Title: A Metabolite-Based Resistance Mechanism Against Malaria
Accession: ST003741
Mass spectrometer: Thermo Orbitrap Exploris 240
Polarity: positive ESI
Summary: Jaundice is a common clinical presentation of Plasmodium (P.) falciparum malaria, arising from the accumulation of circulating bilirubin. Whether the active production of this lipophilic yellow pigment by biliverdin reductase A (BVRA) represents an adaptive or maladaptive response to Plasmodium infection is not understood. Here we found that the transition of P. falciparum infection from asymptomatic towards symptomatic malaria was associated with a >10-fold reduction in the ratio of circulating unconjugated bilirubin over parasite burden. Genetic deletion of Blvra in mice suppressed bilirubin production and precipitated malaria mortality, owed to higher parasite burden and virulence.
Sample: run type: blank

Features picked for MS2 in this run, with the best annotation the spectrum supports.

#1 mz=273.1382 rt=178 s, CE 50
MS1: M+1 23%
- (160.2063,260)
- (167.0727,757) C12H9N+•
- (180.0807,999) C13H10N+ loss of C6H7N
- (273.1377,365) C19H17N2+ (precursor)
Annotation: The ion is C19H17N2+.
Ranked candidates for C19H16N2 [M+H]+: N,N'-diphenylbenzenecarboximidamide, c1ccc(N=C(Nc2ccccc2)c2ccccc2)cc1 9% | N-(benzhydrylideneamino)aniline, c1ccc(NN=C(c2ccccc2)c2ccccc2)cc1 6% | something else 85%

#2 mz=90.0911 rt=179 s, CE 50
- (44.0494,999) C2H6N+ loss of C2H6O
- (72.0809,424) C4H10N+ loss of H2O
- (90.0914,366) C4H12NO+ (precursor)
Annotation: Likely formula C4H11NO ([M+H]+, ion C4H12NO+). Likely class: Organonitrogen compounds.
Ranked candidates for C4H11NO [M+H]+: 2-(ethylamino)ethanol, CCNCCO 27% | Dimethylethanolamine, CN(C)CCO 25% | 3-(methylamino)propan-1-ol, CNCCCO 5% | something else 43%

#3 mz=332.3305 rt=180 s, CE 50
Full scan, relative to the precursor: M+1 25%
- (58.0650,390) C3H8N+
- (91.0541,999) C7H7+
- (240.2685,233) C16H34N+ loss of C7H8
- (332.3306,701) C23H42N+ (precursor)
Annotation: Benzyl-dimethyl-tetradecylammonium, CCCCCCCCCCCCCC[N+](C)(C)Cc1ccccc1 or a close isomer (C23H42N, [M]+).
Ranked candidates for C23H42N [M]+: Benzyl-dimethyl-tetradecylammonium, CCCCCCCCCCCCCC[N+](C)(C)Cc1ccccc1 97% | something else 3%
